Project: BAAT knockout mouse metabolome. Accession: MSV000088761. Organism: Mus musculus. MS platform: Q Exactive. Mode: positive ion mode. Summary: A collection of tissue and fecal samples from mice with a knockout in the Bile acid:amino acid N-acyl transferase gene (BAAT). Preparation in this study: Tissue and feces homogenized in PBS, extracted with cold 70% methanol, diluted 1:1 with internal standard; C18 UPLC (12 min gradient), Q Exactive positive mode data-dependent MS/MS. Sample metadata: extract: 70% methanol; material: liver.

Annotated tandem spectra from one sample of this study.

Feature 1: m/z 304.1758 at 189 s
strong (>30%): 85.0283 [C4H5O2+] 125.0597 [C7H9O2+] 304.1751 [precursor]
medium (5-30%): 60.0810 [C3H10N+] 69.0699 [C5H9+] 97.0648 [C6H9O+] 115.0753 [C6H11O2+] 143.0703 [C7H11O3+] 227.0914 [C11H15O5+ loss of C3H11NO] 245.1018 [C11H17O6+ loss of C3H9N]
What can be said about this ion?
[M+H]+ of CAR 7:1;O2, C14H25NO6 (rule-based lipid annotation). The places of the oxygens and of any double bond are not determined.

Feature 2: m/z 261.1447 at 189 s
strong (>30%): 84.0443 [C4H6NO+] 86.0963 [C5H12N+] 132.1019 [C6H14NO2+]
medium (5-30%): 69.0700 130.0498 [C5H8NO3+] 198.1129 [C10H16NO3+ loss of CH5NO2] 244.1176 [C11H18NO5+ loss of NH3] 261.1446 [precursor]
weak (<5%): 56.0498 [C3H6N+] 228.1363
What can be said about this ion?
Level 2: gamma-Glutamylleucine | C11H20N2O5 | [M+H]+ | CC(C)CC(NC(=O)CCC(N)C(=O)O)C(=O)O Regioisomers cannot be ruled out by MS2.

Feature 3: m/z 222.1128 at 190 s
strong (>30%): 58.0654 [C3H8N+] 119.0493 [C8H7O+] 135.0439 [C8H7O2+ loss of C4H9NO] 222.1121 [precursor]
medium (5-30%): 58.0681 59.0731 107.0490 [C7H7O+] 118.0414 [C8H6O+•] 163.0386 [C9H7O3+ loss of C3H9N] 178.1227 [C11H16NO+ loss of CO2]
Annotation?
Ion formula C12H16NO3+; adduct and structure open. Confidence 1.00.

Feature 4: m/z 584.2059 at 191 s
strong (>30%): 70.0651 [C4H8N+] 147.0584 [C5H11N2OS+] 325.0995 454.1407
medium (5-30%): 84.0808 [C5H10N+] 118.0322 [C4H8NOS+] 129.1022 [C6H13N2O+] 149.0739 [C5H13N2OS+] 177.0331 231.0431
Which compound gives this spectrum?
C21H38N5O10S2+; most likely C21H37N5O10S2 as [M+H]+. No structure assigned. Confidence 0.93.
Structure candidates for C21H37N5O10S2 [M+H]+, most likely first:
CC(C)(CO)C(O)C(=O)NCCC(=O)NCCSSCC(NC(=O)CCC(N)C(=O)O)C(=O)NCC(=O)O (in silico) 23%
something else 77%

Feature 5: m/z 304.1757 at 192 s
strong (>30%): 85.0283 [C4H5O2+] 304.1749 [precursor]
medium (5-30%): 60.0810 [C3H10N+] 69.0699 [C5H9+] 70.0651 [C4H8N+] 97.0644 [C6H9O+] 115.0753 [C6H11O2+] 125.0596 [C7H9O2+] 143.0702 [C7H11O3+] 199.0958 [C10H15O4+]
Identity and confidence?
[M+H]+ of CAR 7:1;O2, C14H25NO6 (rule-based lipid annotation). Only the carbons, unsaturation and extra oxygens of the chain are known.

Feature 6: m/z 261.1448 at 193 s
strong (>30%): 84.0443 [C4H6NO+] 86.0964 [C5H12N+] 132.1019 [C6H14NO2+]
medium (5-30%): 69.0700 130.0497 [C5H8NO3+] 198.1126 [C10H16NO3+ loss of CH5NO2] 244.1172 [C11H18NO5+ loss of NH3] 261.1454 [precursor]
weak (<5%): 56.0497 [C3H6N+] 102.0547 [C4H8NO2+]
Identity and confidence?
Neutral formula C11H20N2O5 ([M+H]+); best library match gamma-Glutamylleucine, SMILES CC(C)CC(NC(=O)CCC(N)C(=O)O)C(=O)O. A positional isomer or stereoisomer could give the same spectrum.

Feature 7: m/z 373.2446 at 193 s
strong (>30%): 70.0651 [C4H8N+] 84.0808 [C5H10N+] 86.0964 [C5H12N+] 373.2440 [precursor]
medium (5-30%): 127.0867 [C6H11N2O+] 129.1024 [C6H13N2O+] 130.0864 [C6H12NO2+] 147.1128 [C6H15N2O2+] 260.1965 [C12H26N3O3+]
weak (<5%): 155.0815
What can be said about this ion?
C17H33N4O5+; most likely C17H32N4O5 as [M+H]+. No structure assigned. Likely class: Polypeptides. Confidence 0.96.

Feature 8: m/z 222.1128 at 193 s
strong (>30%): 58.0653 [C3H8N+] 119.0490 [C8H7O+] 135.0443 [C8H7O2+ loss of C4H9NO] 178.1227 [C11H16NO+ loss of CO2] 222.1124 [precursor]
medium (5-30%): 91.0630 91.0691 107.0491 [C7H7O+] 118.0413 [C8H6O+•] 163.0389 [C9H7O3+ loss of C3H9N]
Which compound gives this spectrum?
Ion formula C12H16NO3+; adduct and structure open. Confidence 1.00.

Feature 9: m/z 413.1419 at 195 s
strong (>30%): 70.0651 136.0618 [C5H6N5+] 162.0410 [C6H4N5O+] 281.0991 [C10H13N6O4+]
medium (5-30%): 84.0808 120.0655 [C4H10NO3+]
weak (<5%): 129.1023 215.1387 281.0685 408.3412
Which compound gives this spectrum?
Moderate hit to N6-Threonylcarbamoyladenosine, CC(O)C(NC(=O)Nc1ncnc2c1ncn2C1OC(CO)C(O)C1O)C(=O)O; C15H20N6O8 as [M+H]+. The formula is firmer than the structure.

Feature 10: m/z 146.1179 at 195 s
strong (>30%): 86.0964 [C5H12N+ loss of C2H4O2]
medium (5-30%): 56.0499 [C3H6N+ loss of C4H10O2] 61.0110 69.0701 [C5H9+ loss of C2H7NO2] 72.0807 [C4H10N+ loss of C3H6O2] 100.1121 [C6H14N+ loss of CH2O2] 112.1123 118.0652 146.1178 [precursor]
weak (<5%): 129.1389
What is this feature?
Ion formula C7H16NO2+; adduct and structure open. Confidence 1.00.

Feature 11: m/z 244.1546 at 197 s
strong (>30%): 85.0284 [C4H5O2+]
medium (5-30%): 83.0492 [C5H7O+] 142.0500 185.0811 [C9H13O4+ loss of C3H9N] 198.1124 244.1546 [precursor]
weak (<5%): 60.0811 [C3H10N+] 70.0651 86.0963 169.0855
Identity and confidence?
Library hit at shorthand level: CAR 5:1 | C12H22NO4 | [M]+. The chain is known only by its carbons and double bonds.

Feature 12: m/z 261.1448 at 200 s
strong (>30%): 70.0652 84.0443 [C4H6NO+] 86.0964 [C5H12N+] 132.1019 [C6H14NO2+]
medium (5-30%): 130.0502 [C5H8NO3+] 142.0503 [C6H8NO3+] 164.0742 198.1124 [C10H16NO3+ loss of CH5NO2] 244.1185 [C11H18NO5+ loss of NH3] 261.1485
Best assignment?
C11H20N2O5, seen as [M+H]+. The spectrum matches gamma-Glutamylleucine, CC(C)CC(NC(=O)CCC(N)C(=O)O)C(=O)O (MSI level 2). Isomers are not excluded.
